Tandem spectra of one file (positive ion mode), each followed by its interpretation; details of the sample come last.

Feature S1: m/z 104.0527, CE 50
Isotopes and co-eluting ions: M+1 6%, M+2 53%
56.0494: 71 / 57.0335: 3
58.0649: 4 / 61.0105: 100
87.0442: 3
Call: Ion C4H10NS+, likely [M+H]+ of C4H9NS; structure open. Confidence 0.94. RT = 7.1 min.
Annotated peaks: 61.0105 C2H5S+ (loss of C2H5N) | 58.0649 C3H8N+ (loss of CH2S) | 56.0494 C3H6N+ (loss of CH4S)
Candidates for C4H9NS [M+H]+, with the chance of each: CSCCC=N (in silico) 17% | 1-(methylsulfanylmethyl)aziridine, CSCN1CC1 10% | N-(methylsulfanylmethyl)ethenamine, C=CNCSC 5% | not listed 68%

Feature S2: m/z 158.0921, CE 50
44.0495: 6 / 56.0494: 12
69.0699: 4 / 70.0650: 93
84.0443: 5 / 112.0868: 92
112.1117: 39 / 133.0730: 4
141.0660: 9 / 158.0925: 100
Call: Ion C6H12N3O2+, likely [M+H]+ of C6H11N3O2; structure open. Likely class: Carboxylic acids and derivatives. Confidence 0.96. RT = 7.1 min.
Annotated peaks: 158.0925 C6H12N3O2+ (precursor) | 141.0660 C6H9N2O2+ (loss of NH3) | 112.0868 C5H10N3+ (loss of CH2O2) | 84.0443 C4H6NO+ (loss of C2H6N2O) | 70.0650 C4H8N+ (loss of C2H4N2O2) | 69.0699 C5H9+ (loss of CH3N3O2) | 56.0494 C3H6N+ (loss of C3H6N2O2) | 44.0495 C2H6N+ (loss of C4H6N2O2)
Candidates for C6H11N3O2 [M+H]+, with the chance of each: 2-amino-5-(cyanoamino)pentanoic acid, N#CNCCCC(N)C(=O)O 18% | NC1=NCCCC(C(=O)O)N1 18% | 2-amino-2-(propyliminomethylimino)acetic acid, CCCN=CN=C(N)C(=O)O 4% | not listed 60%

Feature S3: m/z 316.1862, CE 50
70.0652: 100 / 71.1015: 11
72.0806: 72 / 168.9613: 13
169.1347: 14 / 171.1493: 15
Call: Ion C14H26N3O5+, likely [M+H]+ of C14H25N3O5; structure open. Likely class: Carboxylic acids and derivatives. Confidence 0.98. RT = 7.0 min.
Annotated peaks: 171.1493 C9H19N2O+ (loss of C5H7NO4) | 72.0806 C4H10N+ | 70.0652 C4H8N+
Candidates for C14H25N3O5 [M+H]+, with the chance of each: Pro-Val-Thr, CC(C)C(NC(=O)C1CCCN1)C(=O)NC(C(=O)O)C(C)O 13% | not listed 87%

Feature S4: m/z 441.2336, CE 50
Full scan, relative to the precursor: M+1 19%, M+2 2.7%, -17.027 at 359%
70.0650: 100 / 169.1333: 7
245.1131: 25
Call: Ion C20H33N4O7+, likely [M+H]+ of C20H32N4O7; structure open. Likely class: Polypeptides. Confidence 1.00. RT = 7.1 min.
Annotated peaks: 245.1131 C10H17N2O5+ (loss of C10H16N2O2) | 169.1333 C9H17N2O+ | 70.0650 C4H8N+
Candidates for C20H32N4O7 [M+H]+, with the chance of each: CC(C)C(NC(=O)C1CCCN1)C(=O)N1CCCC1C(=O)NC(CCC(=O)O)C(=O)O (in silico) 16% | CC(C)C(N)C(=O)N1CCCC1C(=O)N1CCCC1C(=O)NC(CCC(=O)O)C(=O)O (in silico) 3% | not listed 81%

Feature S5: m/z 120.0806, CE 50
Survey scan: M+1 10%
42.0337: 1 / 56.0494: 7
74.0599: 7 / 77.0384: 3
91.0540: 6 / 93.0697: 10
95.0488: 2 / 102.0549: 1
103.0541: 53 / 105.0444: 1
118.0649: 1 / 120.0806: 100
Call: Composition C8H10N+; not identified further. May be an in-source fragment. Confidence 1.00. RT = 7.0 min.
Annotated peaks: 120.0806 C8H10N+ (precursor) | 103.0541 C8H7+ (loss of NH3) | 93.0697 C7H9+ (loss of HCN) | 91.0540 C7H7+ (loss of CH3N) | 77.0384 C6H5+ (loss of C2H5N) | 56.0494 C3H6N+ (loss of C5H4)

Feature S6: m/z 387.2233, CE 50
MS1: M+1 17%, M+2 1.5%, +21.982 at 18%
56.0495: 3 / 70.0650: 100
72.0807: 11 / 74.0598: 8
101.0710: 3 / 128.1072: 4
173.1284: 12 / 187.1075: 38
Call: Ion C17H31N4O6+, likely [M+H]+ of C17H30N4O6; structure open. Confidence 1.00. RT = 7.1 min.
Annotated peaks: 187.1075 C8H15N2O3+ | 173.1284 C8H17N2O2+ | 74.0598 C3H8NO+ | 72.0807 C4H10N+ | 70.0650 C4H8N+
Candidates for C17H30N4O6 [M+H]+, with the chance of each: CC(NC(=O)C1CCCN1C(=O)C(NC(=O)C(N)C(C)O)C(C)C)C(=O)O (in silico) 18% | CC(C)C(NC(=O)C(N)C(C)O)C(=O)N1CCCC1C(=O)N(C)CC(=O)O 6% | not listed 76%

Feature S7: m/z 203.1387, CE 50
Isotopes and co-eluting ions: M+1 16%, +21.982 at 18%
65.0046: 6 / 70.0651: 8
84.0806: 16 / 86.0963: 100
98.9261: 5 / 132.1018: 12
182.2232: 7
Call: Ion C9H19N2O3+, likely [M+H]+ of C9H18N2O3; structure open. Likely class: Carboxylic acids and derivatives. Confidence 0.95. RT = 7.1 min.
Annotated peaks: 132.1018 C6H14NO2+ (loss of C3H5NO) | 86.0963 C5H12N+ (loss of C4H7NO3) | 84.0806 C5H10N+ (loss of C4H9NO3) | 70.0651 C4H8N+ (loss of C5H11NO3)
Candidates for C9H18N2O3 [M+H]+, with the chance of each: Ala-Ile, CCC(C)C(NC(=O)C(C)N)C(=O)O 23% | Ala-Leu, CC(C)CC(NC(=O)C(C)N)C(=O)O 4% | not listed 73%

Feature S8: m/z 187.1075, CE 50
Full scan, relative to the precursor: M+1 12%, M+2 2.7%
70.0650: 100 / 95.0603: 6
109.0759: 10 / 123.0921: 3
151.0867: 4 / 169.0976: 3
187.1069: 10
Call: Composition C8H15N2O3+; not identified further. May be an in-source fragment. Confidence 1.00. RT = 7.0 min.
Annotated peaks: 187.1069 C8H15N2O3+ (precursor) | 109.0759 C6H9N2+ (loss of C2H6O3) | 95.0603 C5H7N2+ (loss of C3H8O3) | 70.0650 C4H8N+ (loss of C4H7NO3)

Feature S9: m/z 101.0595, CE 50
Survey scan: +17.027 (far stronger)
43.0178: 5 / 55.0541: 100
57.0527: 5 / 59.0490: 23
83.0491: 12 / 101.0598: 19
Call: Ion C5H9O2+, likely [M+H]+ of C5H8O2; structure open. Confidence 0.99. RT = 7.0 min.
Annotated peaks: 101.0598 C5H9O2+ (precursor) | 83.0491 C5H7O+ (loss of H2O) | 59.0490 C3H7O+ (loss of C2H2O) | 55.0541 C4H7+ (loss of CH2O2) | 43.0178 C2H3O+ (loss of C3H6O)
Candidates for C5H8O2 [M+H]+, with the chance of each: 5-valerolactone, O=C1CCCCO1 44% | Gamma-Valerolactone, CC1CCC(=O)O1 5% | not listed 51%

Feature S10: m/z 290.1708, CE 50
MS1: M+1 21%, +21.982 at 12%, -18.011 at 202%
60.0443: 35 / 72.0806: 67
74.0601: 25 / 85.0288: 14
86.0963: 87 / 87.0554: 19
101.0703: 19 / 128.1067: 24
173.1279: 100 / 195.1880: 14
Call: Ion C12H24N3O5+, likely [M+H]+ of C12H23N3O5; structure open. Confidence 0.99. RT = 7.1 min.
Annotated peaks: 173.1279 C8H17N2O2+ (loss of C4H7NO3) | 128.1067 C7H14NO+ (loss of C5H10N2O4) | 101.0703 C4H9N2O+ (loss of C8H15NO4) | 87.0554 C3H7N2O+ | 86.0963 C5H12N+ | 85.0288 C4H5O2+ | 74.0601 C3H8NO+ | 72.0806 C4H10N+ | 60.0443 C2H6NO+
Candidates for C12H23N3O5 [M+H]+, with the chance of each: Ser-Ile-Ala, CCC(C)C(NC(=O)C(N)CO)C(=O)NC(C)C(=O)O 7% | Leu-Ser-Ala, CC(C)CC(N)C(=O)NC(CO)C(=O)NC(C)C(=O)O 5% | Ser-Leu-Ala, CC(C)CC(NC(=O)C(N)CO)C(=O)NC(C)C(=O)O 5% | not listed 83%

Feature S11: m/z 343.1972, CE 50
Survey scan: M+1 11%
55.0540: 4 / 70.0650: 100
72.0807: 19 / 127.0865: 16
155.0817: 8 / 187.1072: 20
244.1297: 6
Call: Ion C15H27N4O5+, likely [M+H]+ of C15H26N4O5; structure open. Likely class: Polypeptides. Confidence 1.00. RT = 7.0 min.
Annotated peaks: 244.1297 C10H18N3O4+ (loss of C5H9NO) | 187.1072 C8H15N2O3+ (loss of C7H12N2O2) | 155.0817 C7H11N2O2+ (loss of C8H16N2O3) | 127.0865 C6H11N2O+ | 72.0807 C4H10N+ | 70.0650 C4H8N+ | 55.0540 C4H7+
Candidates for C15H26N4O5 [M+H]+, with the chance of each: CC(NC(=O)C1CCCN1C(=O)CNC(=O)C(N)C(C)C)C(=O)O (in silico) 23% | not listed 77%

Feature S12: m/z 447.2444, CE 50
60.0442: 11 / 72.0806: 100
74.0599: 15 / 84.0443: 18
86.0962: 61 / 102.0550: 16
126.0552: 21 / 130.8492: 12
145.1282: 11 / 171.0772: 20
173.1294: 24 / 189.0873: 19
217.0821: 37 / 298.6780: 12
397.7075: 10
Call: Ion C19H35N4O8+, likely [M+H]+ of C19H34N4O8; structure open. Confidence 0.97. RT = 7.0 min.
Annotated peaks: 217.0821 C8H13N2O5+ | 189.0873 C7H13N2O4+ | 171.0772 C7H11N2O3+ | 126.0552 C6H8NO2+ | 102.0550 C4H8NO2+ | 86.0962 C5H12N+ | 84.0443 C4H6NO+ | 74.0599 C3H8NO+ | 72.0806 C4H10N+ | 60.0442 C2H6NO+

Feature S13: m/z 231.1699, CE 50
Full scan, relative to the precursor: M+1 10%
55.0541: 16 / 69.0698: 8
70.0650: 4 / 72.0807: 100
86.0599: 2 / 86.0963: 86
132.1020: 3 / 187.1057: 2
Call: C11H22N2O3, seen as [M+H]+. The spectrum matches ValylIsoleucine, CCC(C)C(NC(=O)C(N)C(C)C)C(=O)O (MSI level 2). Regioisomers cannot be ruled out by MS2. (Organic acids and derivatives > Carboxylic acids and derivatives). RT = 7.1 min.
Annotated peaks: 132.1020 C6H14NO2+ (loss of C5H9NO) | 86.0963 C5H12N+ (loss of C6H11NO3) | 72.0807 C4H10N+ (loss of C7H13NO3) | 70.0650 C4H8N+ (loss of C7H15NO3) | 55.0541 C4H7+ (loss of C7H16N2O3)

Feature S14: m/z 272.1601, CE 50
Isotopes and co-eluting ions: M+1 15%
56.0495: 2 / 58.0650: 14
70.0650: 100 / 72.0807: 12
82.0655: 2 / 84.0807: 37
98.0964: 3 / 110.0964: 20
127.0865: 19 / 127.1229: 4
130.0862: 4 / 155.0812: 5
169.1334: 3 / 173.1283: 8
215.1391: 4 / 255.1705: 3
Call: Ion C12H22N3O4+, likely [M+H]+ of C12H21N3O4; structure open. Likely class: Carboxylic acids and derivatives. Confidence 0.97. RT = 7.1 min.
Annotated peaks: 215.1391 C10H19N2O3+ (loss of C2H3NO) | 173.1283 C8H17N2O2+ (loss of C4H5NO2) | 155.0812 C7H11N2O2+ (loss of C5H11NO2) | 127.1229 C7H15N2+ (loss of C5H7NO4) | 127.0865 C6H11N2O+ (loss of C6H11NO3) | 110.0964 C7H12N+ (loss of C5H10N2O4) | 84.0807 C5H10N+ (loss of C7H12N2O4) | 72.0807 C4H10N+ | 70.0650 C4H8N+ | 58.0650 C3H8N+
Candidates for C12H21N3O4 [M+H]+, with the chance of each: Pro-Val-Gly, CC(C)C(NC(=O)C1CCCN1)C(=O)NCC(=O)O 30% | Pro-Gly-Val, CC(C)C(NC(=O)CNC(=O)C1CCCN1)C(=O)O 4% | not listed 66%

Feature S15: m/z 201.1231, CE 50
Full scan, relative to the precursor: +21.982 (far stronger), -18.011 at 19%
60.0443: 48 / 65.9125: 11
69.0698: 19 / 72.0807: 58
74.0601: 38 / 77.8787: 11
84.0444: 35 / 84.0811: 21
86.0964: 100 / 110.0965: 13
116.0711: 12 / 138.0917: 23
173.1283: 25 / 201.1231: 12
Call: Composition C9H17N2O3+; not identified further. Likely class: Carboxylic acids and derivatives. Confidence 1.00. RT = 7.1 min.
Annotated peaks: 201.1231 C9H17N2O3+ (precursor) | 173.1283 C8H17N2O2+ (loss of CO) | 138.0917 C8H12NO+ (loss of CH5NO2) | 116.0711 C5H10NO2+ (loss of C4H7NO) | 110.0965 C7H12N+ (loss of C2H5NO3) | 86.0964 C5H12N+ (loss of C4H5NO3) | 84.0811 C5H10N+ (loss of C4H7NO3) | 84.0444 C4H6NO+ (loss of C5H11NO2) | 74.0601 C3H8NO+ (loss of C6H9NO2) | 72.0807 C4H10N+ (loss of C5H7NO3) | 69.0698 C5H9+ (loss of C4H8N2O3) | 60.0443 C2H6NO+ (loss of C7H11NO2)

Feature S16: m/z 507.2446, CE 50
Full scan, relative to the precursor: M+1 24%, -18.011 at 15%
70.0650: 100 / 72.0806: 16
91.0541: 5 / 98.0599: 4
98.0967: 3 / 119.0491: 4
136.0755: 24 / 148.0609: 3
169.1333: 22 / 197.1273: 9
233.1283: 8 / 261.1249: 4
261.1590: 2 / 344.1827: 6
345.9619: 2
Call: Ion C24H35N4O8+, likely [M+H]+ of C24H34N4O8; structure open. Likely class: Polypeptides. Confidence 1.00. RT = 7.1 min.
Annotated peaks: 233.1283 C13H17N2O2+ | 197.1273 C10H17N2O2+ | 169.1333 C9H17N2O+ | 136.0755 C8H10NO+ | 119.0491 C8H7O+ | 91.0541 C7H7+ | 72.0806 C4H10N+ | 70.0650 C4H8N+
Candidates for C24H34N4O8 [M+H]+, with the chance of each: CC(C)C(NC(=O)C1CCCN1C(=O)C(N)Cc1ccc(O)cc1)C(=O)NC(CCC(=O)O)C(=O)O (in silico) 21% | not listed 79%

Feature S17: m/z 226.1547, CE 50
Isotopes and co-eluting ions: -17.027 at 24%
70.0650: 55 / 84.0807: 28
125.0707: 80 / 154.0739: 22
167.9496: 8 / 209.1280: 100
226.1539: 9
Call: Ion C11H20N3O2+, likely [M+H]+ of C11H19N3O2; structure open. Likely class: Carboxylic acids and derivatives. Confidence 0.82. RT = 7.1 min.
Annotated peaks: 226.1539 C11H20N3O2+ (precursor) | 209.1280 C11H17N2O2+ (loss of NH3) | 154.0739 C7H10N2O2+• | 125.0707 C6H9N2O+ (loss of C5H11NO) | 84.0807 C5H10N+ (loss of C6H10N2O2) | 70.0650 C4H8N+ (loss of C7H12N2O2)
Candidates for C11H19N3O2 [M+H]+, with the chance of each: NCCCCC1NC(=O)C2CCCN2C1=O 30% | not listed 70%

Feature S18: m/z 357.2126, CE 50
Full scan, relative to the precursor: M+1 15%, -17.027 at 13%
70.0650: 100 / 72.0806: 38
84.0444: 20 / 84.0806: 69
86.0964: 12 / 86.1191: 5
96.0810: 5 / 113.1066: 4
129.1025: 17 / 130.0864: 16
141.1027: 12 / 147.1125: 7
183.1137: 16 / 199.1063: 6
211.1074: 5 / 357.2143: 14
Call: Level 3: related to the [M+H]+ ion of PyroGlu-Pro-Lys, NCCCCC(NC(=O)C1CCCN1C(=O)C1CCC(=O)N1)C(=O)O, with +H2 (+2.0157 Da). That gives C16H28N4O5 ([M+H]+). Suggests two more hydrogens (a reduced form). The link is tentative. RT = 7.1 min.
Annotated peaks: 357.2143 C16H29N4O5+ (precursor) | 211.1074 C10H15N2O3+ (loss of C6H14N2O2) | 147.1125 C6H15N2O2+ | 130.0864 C6H12NO2+ | 129.1025 C6H13N2O+ | 86.0964 C5H12N+ | 84.0806 C5H10N+ | 84.0444 C4H6NO+ | 72.0806 C4H10N+ | 70.0650 C4H8N+

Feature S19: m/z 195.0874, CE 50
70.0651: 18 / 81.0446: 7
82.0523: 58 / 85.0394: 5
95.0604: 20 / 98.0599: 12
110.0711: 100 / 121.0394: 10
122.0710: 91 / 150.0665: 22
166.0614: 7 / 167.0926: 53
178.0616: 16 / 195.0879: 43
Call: Composition C8H11N4O2+; not identified further. Likely class: Carboxylic acids and derivatives. May be an in-source fragment. Confidence 1.00. RT = 7.1 min.
Annotated peaks: 195.0879 C8H11N4O2+ (precursor) | 178.0616 C8H8N3O2+ (loss of NH3) | 167.0926 C7H11N4O+ (loss of CO) | 166.0614 C7H8N3O2+ (loss of CH3N) | 150.0665 C7H8N3O+ (loss of CH3NO) | 122.0710 C6H8N3+ (loss of C2H3NO2) | 121.0394 C6H5N2O+ (loss of C2H6N2O) | 110.0711 C5H8N3+ (loss of C3H3NO2) | 98.0599 C5H8NO+ (loss of C3H3N3O) | 95.0604 C5H7N2+ (loss of C3H4N2O2) | 85.0394 C3H5N2O+ (loss of C5H6N2O) | 81.0446 C4H5N2+ (loss of C4H6N2O2) | 70.0651 C4H8N+ (loss of C4H3N3O2)

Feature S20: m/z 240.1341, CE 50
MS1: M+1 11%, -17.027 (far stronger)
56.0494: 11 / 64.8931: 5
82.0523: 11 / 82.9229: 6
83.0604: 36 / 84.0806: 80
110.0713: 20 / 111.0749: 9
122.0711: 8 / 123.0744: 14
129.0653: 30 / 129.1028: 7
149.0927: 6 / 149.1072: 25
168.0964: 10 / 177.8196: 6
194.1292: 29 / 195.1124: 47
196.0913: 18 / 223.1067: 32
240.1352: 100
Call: Composition C11H18N3O3+; not identified further. Likely class: Carboxylic acids and derivatives. Confidence 0.99. RT = 7.1 min.
Annotated peaks: 240.1352 C11H18N3O3+ (precursor) | 223.1067 C11H15N2O3+ (loss of NH3) | 195.1124 C10H15N2O2+ (loss of CH3NO) | 194.1292 C10H16N3O+ (loss of CH2O2) | 149.1072 C9H13N2+ (loss of C2H5NO3) | 149.0927 C5H13N2O3+ (loss of C6H5N) | 129.1028 C6H13N2O+ (loss of C5H5NO2) | 129.0653 C5H9N2O2+ (loss of C6H9NO) | 122.0711 C6H8N3+ (loss of C5H10O3) | 110.0713 C5H8N3+ (loss of C6H10O3) | 84.0806 C5H10N+ (loss of C6H8N2O3) | 83.0604 C4H7N2+ (loss of C7H11NO3) | 56.0494 C3H6N+ (loss of C8H12N2O3)

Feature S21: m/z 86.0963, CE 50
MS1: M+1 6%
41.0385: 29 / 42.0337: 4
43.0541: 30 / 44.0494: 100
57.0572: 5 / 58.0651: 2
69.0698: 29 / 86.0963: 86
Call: Composition C5H12N+; not identified further. May be an in-source fragment. Confidence 1.00. RT = 7.0 min.
Annotated peaks: 86.0963 C5H12N+ (precursor) | 69.0698 C5H9+ (loss of NH3) | 44.0494 C2H6N+ (loss of C3H6) | 43.0541 C3H7+ (loss of C2H5N) | 42.0337 C2H4N+ (loss of C3H8) | 41.0385 C3H5+ (loss of C2H7N)

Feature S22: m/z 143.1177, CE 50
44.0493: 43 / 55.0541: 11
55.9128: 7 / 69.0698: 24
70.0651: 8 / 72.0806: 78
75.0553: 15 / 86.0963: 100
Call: Composition C7H15N2O+; not identified further. Confidence 1.00. RT = 7.1 min.
Annotated peaks: 86.0963 C5H12N+ (loss of C2H3NO) | 75.0553 C2H7N2O+ (loss of C5H8) | 72.0806 C4H10N+ (loss of C3H5NO) | 70.0651 C4H8N+ (loss of C3H7NO) | 69.0698 C5H9+ (loss of C2H6N2O) | 55.0541 C4H7+ (loss of C3H8N2O) | 44.0493 C2H6N+ (loss of C5H9NO)

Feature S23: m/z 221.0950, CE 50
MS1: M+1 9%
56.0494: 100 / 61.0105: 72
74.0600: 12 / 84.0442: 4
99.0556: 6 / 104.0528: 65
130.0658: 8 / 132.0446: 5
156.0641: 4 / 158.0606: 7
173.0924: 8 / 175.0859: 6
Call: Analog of Methionine (CSCCC(N)C(=O)O); mass difference +71.0371, +C3H5NO. That gives C8H16N2O3S ([M+H]+). Suggests an alanine-size residue added. The link is tentative. RT = 7.1 min.
Annotated peaks: 173.0924 C7H13N2O3+ (loss of CH4S) | 104.0528 C4H10NS+ (loss of C4H7NO3) | 84.0442 C4H6NO+ (loss of C4H11NO2S) | 61.0105 C2H5S+ (loss of C6H12N2O3) | 56.0494 C3H6N+ (loss of C5H11NO3S)

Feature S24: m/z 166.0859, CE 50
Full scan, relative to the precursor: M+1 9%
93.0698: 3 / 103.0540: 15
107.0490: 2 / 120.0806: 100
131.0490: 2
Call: Phenylalanine, C9H11NO2, [M+H]+, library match (level 2). SMILES NC(Cc1ccccc1)C(=O)O A positional isomer or stereoisomer could give the same spectrum. Compound class: Carboxylic acids and derivatives. RT = 7.1 min.
Annotated peaks: 131.0490 C9H7O+ (loss of H2O + NH3) | 120.0806 C8H10N+ (loss of CH2O2) | 107.0490 C7H7O+ (loss of C2H5NO) | 103.0540 C8H7+ (loss of CH5NO2) | 93.0698 C7H9+ (loss of C2H3NO2)

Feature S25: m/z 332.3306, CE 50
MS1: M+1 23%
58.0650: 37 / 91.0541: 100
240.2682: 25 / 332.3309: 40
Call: Composition C23H42N+; not identified further. Likely class: Benzene and substituted derivatives. Confidence 1.00. RT = 7.1 min.
Annotated peaks: 332.3309 C23H42N+ (precursor) | 240.2682 C16H34N+ (loss of C7H8) | 91.0541 C7H7+ | 58.0650 C3H8N+

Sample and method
MS platform: Thermo Orbitrap Exploris 240
Run type: pooled QC
Sample metadata: material: Bacterial cells
Project: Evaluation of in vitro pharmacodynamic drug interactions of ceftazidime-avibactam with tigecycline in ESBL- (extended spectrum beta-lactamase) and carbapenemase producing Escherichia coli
